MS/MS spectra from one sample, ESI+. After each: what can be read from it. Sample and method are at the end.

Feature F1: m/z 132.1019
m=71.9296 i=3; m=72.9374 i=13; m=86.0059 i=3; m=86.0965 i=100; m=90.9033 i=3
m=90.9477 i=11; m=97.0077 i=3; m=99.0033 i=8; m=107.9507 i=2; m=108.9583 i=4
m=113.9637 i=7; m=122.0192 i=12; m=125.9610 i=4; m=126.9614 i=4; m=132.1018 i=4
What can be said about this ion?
C6H14NO2+; most likely C6H13NO2 as [M+H]+. No structure assigned. Class: Carboxylic acids and derivatives. (p = 0.96). Observed at 343 s.
Possible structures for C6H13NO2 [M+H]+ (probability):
- Leucine, CC(C)CC(N)C(=O)O, p=14%
- Isoleucine, CCC(C)C(N)C(=O)O, p=12%
- Norleucine, CCCCC(N)C(=O)O, p=5%
- none of these, p=69%
Annotated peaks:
- m/z 132.1018 C6H14NO2+ (precursor)
- m/z 86.0965 C5H12N+ (CH2O2 lost)

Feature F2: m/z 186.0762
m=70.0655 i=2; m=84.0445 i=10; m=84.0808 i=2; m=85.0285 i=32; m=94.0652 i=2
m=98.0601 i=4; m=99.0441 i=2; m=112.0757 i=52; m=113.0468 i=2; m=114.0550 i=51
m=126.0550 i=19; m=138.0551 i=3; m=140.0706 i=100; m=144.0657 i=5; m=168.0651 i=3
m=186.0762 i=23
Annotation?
Level 3: related to the [M+H-H2O]+ ion of Monomethyl glutaric acid, COC(=O)CCCC(=O)O, with +C2H3NO (+57.0215 Da). Ion formula C8H12NO4+. Treat the relationship as a lead only. Observed at 341 s.
Annotated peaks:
- m/z 186.0762 C8H12NO4+ (precursor)
- m/z 168.0651 C8H10NO3+ (H2O lost)
- m/z 140.0706 C7H10NO2+ (CH2O2 lost)
- m/z 138.0551 C7H8NO2+ (CH4O2 lost)
- m/z 126.0550 C6H8NO2+ (C2H4O2 lost)
- m/z 114.0550 C5H8NO2+ (C3H4O2 lost)
- m/z 112.0757 C6H10NO+ (C2H2O3 lost)
- m/z 99.0441 C5H7O2+ (C3H5NO2 lost)
- m/z 85.0285 C4H5O2+

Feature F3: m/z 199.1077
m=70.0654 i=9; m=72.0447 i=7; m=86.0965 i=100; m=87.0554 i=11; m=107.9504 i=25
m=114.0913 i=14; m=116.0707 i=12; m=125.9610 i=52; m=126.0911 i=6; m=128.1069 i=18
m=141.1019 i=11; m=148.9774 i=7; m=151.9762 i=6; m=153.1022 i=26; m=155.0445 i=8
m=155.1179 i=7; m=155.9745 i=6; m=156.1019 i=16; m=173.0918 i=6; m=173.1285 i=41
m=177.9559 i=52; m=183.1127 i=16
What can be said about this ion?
Ion formula C9H15N2O3+; adduct and structure open. (p = 0.94). Observed at 342 s.
Annotated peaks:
- m/z 173.0918 C7H13N2O3+ (C2H2 lost)
- m/z 156.1019 C8H14NO2+ (HNCO lost)
- m/z 155.1179 C8H15N2O+ (CO2 lost)
- m/z 155.0445 C6H7N2O3+ (C3H8 lost)
- m/z 153.1022 C8H13N2O+ (CH2O2 lost)
- m/z 141.1019 C7H13N2O+ (C2H2O2 lost)
- m/z 128.1069 C7H14NO+ (C2HNO2 lost)
- m/z 126.0911 C7H12NO+ (C2H3NO2 lost)
- m/z 116.0707 C5H10NO2+ (C4H5NO lost)
- m/z 114.0913 C6H12NO+ (C3H3NO2 lost)
- m/z 87.0554 C3H7N2O+
- m/z 86.0965 C5H12N+
- m/z 72.0447 C3H6NO+
- m/z 70.0654 C4H8N+

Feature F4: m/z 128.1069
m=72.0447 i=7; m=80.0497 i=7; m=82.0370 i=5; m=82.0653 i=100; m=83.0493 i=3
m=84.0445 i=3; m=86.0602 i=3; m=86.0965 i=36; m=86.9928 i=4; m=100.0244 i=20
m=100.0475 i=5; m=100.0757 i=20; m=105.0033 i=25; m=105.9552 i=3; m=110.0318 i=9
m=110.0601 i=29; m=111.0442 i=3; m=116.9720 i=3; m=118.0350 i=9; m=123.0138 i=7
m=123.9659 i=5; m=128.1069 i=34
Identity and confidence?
Ion formula C7H14NO+; adduct and structure open. (p = 0.99). Observed at 337 s.
Annotated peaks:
- m/z 128.1069 C7H14NO+ (precursor)
- m/z 100.0757 C5H10NO+ (C2H4 lost)
- m/z 86.0965 C5H12N+ (C2H2O lost)
- m/z 82.0653 C5H8N+ (C2H6O lost)
- m/z 80.0497 C5H6N+ (C2H8O lost)
- m/z 72.0447 C3H6NO+ (C4H8 lost)

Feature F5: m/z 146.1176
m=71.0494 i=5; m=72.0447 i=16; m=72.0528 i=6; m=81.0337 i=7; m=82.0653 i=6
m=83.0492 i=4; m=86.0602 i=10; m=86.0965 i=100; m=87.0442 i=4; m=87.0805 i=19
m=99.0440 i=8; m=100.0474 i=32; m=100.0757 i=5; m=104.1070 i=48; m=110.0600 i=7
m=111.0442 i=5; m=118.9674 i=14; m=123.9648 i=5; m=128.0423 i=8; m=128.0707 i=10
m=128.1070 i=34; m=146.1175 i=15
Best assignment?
Ion formula C7H16NO2+; adduct and structure open. (p = 1.00). Observed at 338 s.
Annotated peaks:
- m/z 146.1175 C7H16NO2+ (precursor)
- m/z 128.1070 C7H14NO+ (H2O lost)
- m/z 104.1070 C5H14NO+ (C2H2O lost)
- m/z 100.0757 C5H10NO+ (C2H6O lost)
- m/z 87.0805 C5H11O+ (C2H5NO lost)
- m/z 87.0442 C4H7O2+ (C3H9N lost)
- m/z 86.0965 C5H12N+ (C2H4O2 lost)
- m/z 86.0602 C4H8NO+ (C3H8O lost)
- m/z 83.0492 C5H7O+ (C2H9NO lost)
- m/z 82.0653 C5H8N+ (C2H8O2 lost)
- m/z 72.0447 C3H6NO+ (C4H10O lost)
- m/z 71.0494 C4H7O+ (C3H9NO lost)

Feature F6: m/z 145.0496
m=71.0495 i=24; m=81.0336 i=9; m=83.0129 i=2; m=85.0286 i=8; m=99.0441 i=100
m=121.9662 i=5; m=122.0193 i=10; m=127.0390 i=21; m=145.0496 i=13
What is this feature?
Ion formula C6H9O4+; adduct and structure open. (p = 1.00). Observed at 344 s.
Annotated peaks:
- m/z 145.0496 C6H9O4+ (precursor)
- m/z 127.0390 C6H7O3+ (H2O lost)
- m/z 99.0441 C5H7O2+ (CH2O2 lost)
- m/z 85.0286 C4H5O2+ (C2H4O2 lost)
- m/z 81.0336 C5H5O+ (CH2O2 + H2O lost)
- m/z 71.0495 C4H7O+ (C2H2O3 lost)

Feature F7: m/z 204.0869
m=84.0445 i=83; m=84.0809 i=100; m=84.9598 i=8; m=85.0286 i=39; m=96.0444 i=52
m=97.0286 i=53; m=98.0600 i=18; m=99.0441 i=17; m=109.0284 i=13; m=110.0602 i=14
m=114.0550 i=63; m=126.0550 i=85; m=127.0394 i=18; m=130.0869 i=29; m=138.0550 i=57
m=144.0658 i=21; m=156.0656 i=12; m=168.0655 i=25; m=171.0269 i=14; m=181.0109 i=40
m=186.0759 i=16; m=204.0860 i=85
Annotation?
Ion formula C8H14NO5+; adduct and structure open. Class: Organooxygen compounds. (p = 1.00). Observed at 343 s.
Annotated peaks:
- m/z 204.0860 C8H14NO5+ (precursor)
- m/z 186.0759 C8H12NO4+ (H2O lost)
- m/z 168.0655 C8H10NO3+ (2 H2O lost)
- m/z 156.0656 C7H10NO3+ (CH4O2 lost)
- m/z 144.0658 C6H10NO3+ (C2H4O2 lost)
- m/z 138.0550 C7H8NO2+ (CH6O3 lost)
- m/z 130.0869 C6H12NO2+ (C2H2O3 lost)
- m/z 127.0394 C6H7O3+ (C2H7NO2 lost)
- m/z 126.0550 C6H8NO2+ (C2H6O3 lost)
- m/z 114.0550 C5H8NO2+ (C3H6O3 lost)
- m/z 110.0602 C6H8NO+ (C2H6O4 lost)
- m/z 109.0284 C6H5O2+ (C2H9NO3 lost)
- m/z 99.0441 C5H7O2+
- m/z 98.0600 C5H8NO+
- m/z 97.0286 C5H5O2+
- m/z 96.0444 C5H6NO+
- m/z 85.0286 C4H5O2+
- m/z 84.0809 C5H10N+
- m/z 84.0445 C4H6NO+

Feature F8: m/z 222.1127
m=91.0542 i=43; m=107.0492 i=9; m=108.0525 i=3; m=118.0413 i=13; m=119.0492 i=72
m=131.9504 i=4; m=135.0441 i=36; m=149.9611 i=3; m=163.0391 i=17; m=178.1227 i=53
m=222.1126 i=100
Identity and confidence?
Ion formula C12H16NO3+; adduct and structure open. (p = 1.00). Observed at 341 s.
Annotated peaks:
- m/z 222.1126 C12H16NO3+ (precursor)
- m/z 178.1227 C11H16NO+ (CO2 lost)
- m/z 163.0391 C9H7O3+ (C3H9N lost)
- m/z 135.0441 C8H7O2+ (C4H9NO lost)
- m/z 119.0492 C8H7O+
- m/z 118.0413 C8H6O+•
- m/z 107.0492 C7H7O+
- m/z 91.0542 C7H7+

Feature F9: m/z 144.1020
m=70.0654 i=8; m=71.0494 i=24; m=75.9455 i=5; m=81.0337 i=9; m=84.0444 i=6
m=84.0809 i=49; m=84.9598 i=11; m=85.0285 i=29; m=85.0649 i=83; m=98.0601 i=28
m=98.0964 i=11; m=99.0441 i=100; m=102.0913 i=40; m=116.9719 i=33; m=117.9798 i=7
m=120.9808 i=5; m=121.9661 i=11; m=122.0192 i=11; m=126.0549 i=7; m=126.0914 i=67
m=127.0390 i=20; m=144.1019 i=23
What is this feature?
Ion formula C7H14NO2+; adduct and structure open. (p = 0.99). Observed at 338 s.
Annotated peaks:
- m/z 144.1019 C7H14NO2+ (precursor)
- m/z 126.0914 C7H12NO+ (H2O lost)
- m/z 102.0913 C5H12NO+ (C2H2O lost)
- m/z 99.0441 C5H7O2+ (C2H7N lost)
- m/z 98.0964 C6H12N+ (CH2O2 lost)
- m/z 98.0601 C5H8NO+ (C2H6O lost)
- m/z 85.0649 C5H9O+ (C2H5NO lost)
- m/z 85.0285 C4H5O2+ (C3H9N lost)
- m/z 84.0809 C5H10N+ (C2H4O2 lost)
- m/z 84.0444 C4H6NO+ (C3H8O lost)
- m/z 81.0337 C5H5O+ (C2H9NO lost)
- m/z 71.0494 C4H7O+ (C3H7NO lost)
- m/z 70.0654 C4H8N+ (C3H6O2 lost)

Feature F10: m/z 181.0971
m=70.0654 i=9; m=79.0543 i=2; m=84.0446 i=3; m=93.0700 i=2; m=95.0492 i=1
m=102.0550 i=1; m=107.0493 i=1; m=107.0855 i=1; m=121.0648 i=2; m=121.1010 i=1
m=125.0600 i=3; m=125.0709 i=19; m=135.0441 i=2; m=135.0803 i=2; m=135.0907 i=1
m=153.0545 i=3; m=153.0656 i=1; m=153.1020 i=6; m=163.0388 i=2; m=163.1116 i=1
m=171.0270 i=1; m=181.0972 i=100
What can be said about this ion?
Ion formula C9H13N2O2+; adduct and structure open. (p = 0.98). Observed at 336 s.
Annotated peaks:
- m/z 181.0972 C9H13N2O2+ (precursor)
- m/z 153.1020 C8H13N2O+ (CO lost)
- m/z 135.0907 C8H11N2+ (CH2O2 lost)
- m/z 135.0441 C8H7O2+ (CH6N2 lost)
- m/z 125.0709 C6H9N2O+ (C3H4O lost)
- m/z 125.0600 C7H9O2+ (C2H4N2 lost)
- m/z 121.0648 C8H9O+ (CH4N2O lost)
- m/z 107.0855 C8H11+ (CH2N2O2 lost)
- m/z 107.0493 C7H7O+ (C2H6N2O lost)
- m/z 95.0492 C6H7O+ (C3H6N2O lost)
- m/z 93.0700 C7H9+ (C2H4N2O2 lost)
- m/z 84.0446 C4H6NO+ (C5H7NO lost)
- m/z 79.0543 C6H7+
- m/z 70.0654 C4H8N+

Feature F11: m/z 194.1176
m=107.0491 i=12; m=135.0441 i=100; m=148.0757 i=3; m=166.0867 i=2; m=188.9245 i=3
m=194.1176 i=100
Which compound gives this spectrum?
Ion formula C11H16NO2+; adduct and structure open. (p = 0.99). Observed at 341 s.
Annotated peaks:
- m/z 194.1176 C11H16NO2+ (precursor)
- m/z 135.0441 C8H7O2+ (C3H9N lost)
- m/z 107.0491 C7H7O+ (C4H9NO lost)

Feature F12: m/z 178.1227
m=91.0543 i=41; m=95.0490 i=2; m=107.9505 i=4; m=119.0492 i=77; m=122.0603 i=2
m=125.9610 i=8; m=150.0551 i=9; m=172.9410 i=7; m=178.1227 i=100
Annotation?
Ion formula C11H16NO+; adduct and structure open. (p = 1.00). Observed at 339 s.
Possible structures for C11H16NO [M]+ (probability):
- [(E)-2-(4-hydroxyphenyl)ethenyl]-trimethylazanium, C[N+](C)(C)C=Cc1ccc(O)cc1, p=12%
- trimethyl(phenacyl)azanium, C[N+](C)(C)CC(=O)c1ccccc1, p=10%
- trimethyl-(4-methylbenzoyl)azanium, Cc1ccc(C(=O)[N+](C)(C)C)cc1, p=6%
- (2-formylphenyl)methyl-trimethylazanium, C[N+](C)(C)Cc1ccccc1C=O, p=5%
- none of these, p=67%
Annotated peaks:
- m/z 178.1227 C11H16NO+ (precursor)
- m/z 119.0492 C8H7O+ (C3H9N lost)
- m/z 91.0543 C7H7+ (C4H9NO lost)

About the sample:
Organism or sample type: Ampelomyces
Acquired on: Q Exactive
Preparation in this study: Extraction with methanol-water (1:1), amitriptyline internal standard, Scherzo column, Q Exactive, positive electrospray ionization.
This injection: extract: methanol-water (1:1); material: fungal Filtrate; method: Scherzo column, positive ESI, Q Exactive
Data set: Tomato Endophyte Positive Mode
